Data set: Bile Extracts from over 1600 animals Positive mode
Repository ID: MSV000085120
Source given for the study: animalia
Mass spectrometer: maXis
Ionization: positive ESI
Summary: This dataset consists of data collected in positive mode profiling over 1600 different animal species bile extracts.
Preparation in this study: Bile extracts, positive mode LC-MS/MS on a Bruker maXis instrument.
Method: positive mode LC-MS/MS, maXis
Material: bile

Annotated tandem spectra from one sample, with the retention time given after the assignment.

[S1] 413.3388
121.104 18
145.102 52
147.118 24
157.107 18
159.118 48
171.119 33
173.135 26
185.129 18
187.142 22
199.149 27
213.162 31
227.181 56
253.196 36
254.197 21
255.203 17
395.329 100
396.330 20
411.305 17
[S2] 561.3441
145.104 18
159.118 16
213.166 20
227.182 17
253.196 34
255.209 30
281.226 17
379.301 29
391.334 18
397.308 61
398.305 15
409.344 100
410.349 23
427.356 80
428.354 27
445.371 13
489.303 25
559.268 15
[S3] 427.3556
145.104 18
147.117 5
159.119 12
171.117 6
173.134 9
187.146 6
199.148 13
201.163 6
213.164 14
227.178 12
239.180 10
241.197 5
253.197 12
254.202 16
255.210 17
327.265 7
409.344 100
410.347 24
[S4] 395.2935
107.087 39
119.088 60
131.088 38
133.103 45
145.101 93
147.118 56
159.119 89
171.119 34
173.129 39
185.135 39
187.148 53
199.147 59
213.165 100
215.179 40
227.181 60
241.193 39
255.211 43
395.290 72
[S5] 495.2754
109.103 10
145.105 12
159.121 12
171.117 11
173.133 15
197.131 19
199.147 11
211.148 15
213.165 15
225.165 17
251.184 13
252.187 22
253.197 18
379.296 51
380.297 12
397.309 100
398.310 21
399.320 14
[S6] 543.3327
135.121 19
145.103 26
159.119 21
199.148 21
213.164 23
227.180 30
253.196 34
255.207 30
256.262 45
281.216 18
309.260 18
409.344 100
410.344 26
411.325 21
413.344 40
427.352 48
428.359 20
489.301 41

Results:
S1 (413.3388): Composition C28H45O2+; not identified further. Retention time: 6.3 min.
Assigned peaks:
- 395.329 C28H43O+
- 253.196 C19H25+
- 227.181 C17H23+
- 213.162 C16H21+
- 199.149 C15H19+
- 159.118 C12H15+
- 147.118 C11H15+
- 145.102 C11H13+
S2 (561.3441): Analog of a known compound (CC(CCCC(C)(O)COS(=O)(=O)O)C1CCC2C3C(O)CC4CC(O)CCC4(C)C3CC(O)C12C); mass difference +28.0313, +C2H4. Formula C29H52O8S, [M+H]+. The formula is firmer than the structure. Retention time: 5.2 min.
Assigned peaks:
- 489.303 C29H45O4S+
- 445.371 C26H53O3S+
- 427.356 C26H51O2S+
- 391.334 C26H47S+
- 281.226 C21H29+
- 255.209 C19H27+
- 159.118 C12H15+
- 145.104 C8H17S+
S3 (427.3556): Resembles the [M+H-2H2O]+ spectrum of Trihydroxycoprostane (CC(C)CCCC(C)C1CCC2C3C(O)CC4CC(O)CCC4(C)C3CC(O)C12C, m/z 385.3465); the precursor differs by +C2H2O. Ion formula C29H47O2+. Retention time: 6.6 min.
Assigned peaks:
- 409.344 C29H45O+
- 327.265 C23H35O+
- 255.210 C19H27+
- 253.197 C19H25+
- 241.197 C18H25+
- 239.180 C18H23+
- 227.178 C17H23+
- 213.164 C16H21+
- 201.163 C15H21+
- 199.148 C15H19+
- 187.146 C14H19+
- 173.134 C13H17+
- 171.117 C13H15+
- 147.117 C11H15+
S4 (395.2935): Composition C27H39O2+; not identified further. Retention time: 5.7 min.
Assigned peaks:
- 395.290 C27H39O2+ (precursor)
- 255.211 C19H27+
- 241.193 C18H25+
- 227.181 C17H23+
- 215.179 C16H23+
- 213.165 C16H21+
- 199.147 C15H19+
- 187.148 C14H19+
- 147.118 C11H15+
- 145.101 C11H13+
- 107.087 C8H11+
S5 (495.2754): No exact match. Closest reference: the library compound, CC(CCCC(C)(O)COS(=O)(=O)O)C1CCC2C3C(O)CC4CC(O)CCC4(C)C3CC(O)C12C ([M+H-2H2O]+ 497.2931), shifted by -2.0157 (-H2). That gives C27H43O6S+. The link is tentative. Retention time: 5.2 min.
Assigned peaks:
- 397.309 C27H41O2+
- 211.148 C16H19+
- 199.147 C15H19+
- 197.131 C15H17+
- 173.133 C13H17+
- 171.117 C13H15+
- 159.121 C9H19S+
- 145.105 C8H17S+
S6 (543.3327): Composition C29H51O7S+; not identified further. Confidence 0.93. Retention time: 5.2 min.
Assigned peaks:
- 489.301 C29H45O4S+
- 409.344 C26H49OS+
- 309.260 C20H37S+
- 213.164 C16H21+
- 199.148 C15H19+
- 159.119 C9H19S+
- 145.103 C8H17S+
